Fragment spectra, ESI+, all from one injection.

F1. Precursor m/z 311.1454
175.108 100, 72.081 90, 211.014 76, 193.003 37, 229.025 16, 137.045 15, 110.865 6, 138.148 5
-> Unknown. RT 174 s.

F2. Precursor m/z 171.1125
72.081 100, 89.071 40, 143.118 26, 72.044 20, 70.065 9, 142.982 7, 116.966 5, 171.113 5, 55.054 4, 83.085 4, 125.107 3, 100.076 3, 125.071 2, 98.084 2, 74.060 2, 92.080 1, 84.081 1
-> Ion formula C8H15N2O2+; adduct and structure open. RT 169 s.
Annotated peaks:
- 55.054: C4H7+
- 70.065: C4H8N+
- 72.044: C3H6NO+
- 72.081: C4H10N+
- 89.071: C3H9N2O+
- 143.118: C7H15N2O+
- 171.113: C8H15N2O2+ precursor

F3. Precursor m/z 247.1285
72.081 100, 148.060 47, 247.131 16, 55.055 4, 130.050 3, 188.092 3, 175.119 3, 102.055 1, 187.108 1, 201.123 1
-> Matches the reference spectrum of Val-Glu. Formula C10H18N2O5, ion [M+H]+, structure CC(C)C(N)C(=O)NC(CCC(=O)O)C(=O)O. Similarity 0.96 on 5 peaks. RT 166 s.
Annotated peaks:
- 55.055: C4H7+
- 72.081: C4H10N+ valine immonium
- 102.055: C4H8NO2+
- 130.050: C5H8NO3+
- 148.060: C5H10NO4+ from *NC(CCC(=O)O)C(=O)O
- 247.131: C10H19N2O5+ precursor

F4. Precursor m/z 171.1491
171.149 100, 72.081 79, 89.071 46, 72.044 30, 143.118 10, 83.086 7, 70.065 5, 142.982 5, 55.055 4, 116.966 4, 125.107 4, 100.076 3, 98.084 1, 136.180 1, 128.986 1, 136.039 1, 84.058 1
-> C9H19N2O+; most likely C9H18N2O as [M+H]+. No structure assigned. RT 172 s.
Annotated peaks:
- 55.055: C4H7+
- 70.065: C4H8N+
- 72.044: C3H6NO+
- 72.081: C4H10N+
- 83.086: C6H11+
- 89.071: C3H9N2O+
- 125.107: C7H13N2+
- 143.118: C7H15N2O+
- 171.149: C9H19N2O+ precursor
Chance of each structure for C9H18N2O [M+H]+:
- 17% 3-Cyclohexyl-1,1-dimethylurea, CN(C)C(=O)NC1CCCCC1
- 83% not listed

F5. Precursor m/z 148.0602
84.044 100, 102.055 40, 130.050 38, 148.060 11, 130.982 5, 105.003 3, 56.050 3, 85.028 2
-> glutamic acid, C5H9NO4, [M+H]+, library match (level 2). SMILES NC(CCC(=O)O)C(=O)O. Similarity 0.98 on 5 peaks. Co-elutes with F3, which gives this ion as a fragment: possibly formed in the source. RT 170 s.
Annotated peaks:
- 56.050: C3H6N+
- 84.044: C4H6NO+
- 85.028: C4H5O2+
- 102.055: C4H8NO2+
- 130.050: C5H8NO3+
- 148.060: C5H10NO4+ precursor

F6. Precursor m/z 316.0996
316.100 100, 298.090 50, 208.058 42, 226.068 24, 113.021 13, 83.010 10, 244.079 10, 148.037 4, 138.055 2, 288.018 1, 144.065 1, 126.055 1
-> [M+Na]+ of C11H19NO8. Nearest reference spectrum N-Acetylmuramic Acid, CC(=O)NC1C(O)OC(CO)C(O)C1OC(C)C(=O)O; the fit is partial, so an isomer is as likely. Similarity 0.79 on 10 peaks. RT 191 s.
Annotated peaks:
- 83.010: C2H4NaO2+
- 113.021: C3H6NaO3+
- 126.055: C6H8NO2+
- 138.055: C7H8NO2+
- 144.065: C6H10NO3+
- 148.037: C6H7NNaO2+
- 208.058: C8H11NNaO4+
- 226.068: C8H13NNaO5+
- 244.079: C8H15NNaO6+
- 298.090: C11H17NNaO7+
- 316.100: C11H19NNaO8+ precursor

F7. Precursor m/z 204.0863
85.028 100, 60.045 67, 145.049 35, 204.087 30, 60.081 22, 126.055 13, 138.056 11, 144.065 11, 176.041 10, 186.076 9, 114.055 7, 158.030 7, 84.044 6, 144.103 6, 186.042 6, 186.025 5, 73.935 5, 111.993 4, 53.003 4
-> Ion formula C8H14NO5+; adduct and structure open. RT 185 s.
Annotated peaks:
- 60.045: C2H6NO+
- 60.081: C3H10N+
- 84.044: C4H6NO+
- 85.028: C4H5O2+
- 114.055: C5H8NO2+
- 126.055: C6H8NO2+
- 138.056: C7H8NO2+
- 144.065: C6H10NO3+
- 145.049: C6H9O4+
- 186.076: C8H12NO4+
- 204.087: C8H14NO5+ precursor

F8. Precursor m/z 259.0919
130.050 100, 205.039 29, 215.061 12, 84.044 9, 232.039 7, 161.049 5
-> Ion formula C10H15N2O6+; adduct and structure open. RT 186 s.
Annotated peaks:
- 84.044: C4H6NO+
- 130.050: C5H8NO3+

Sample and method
Species: Homo sapiens
Material: vaginal fluid
Method: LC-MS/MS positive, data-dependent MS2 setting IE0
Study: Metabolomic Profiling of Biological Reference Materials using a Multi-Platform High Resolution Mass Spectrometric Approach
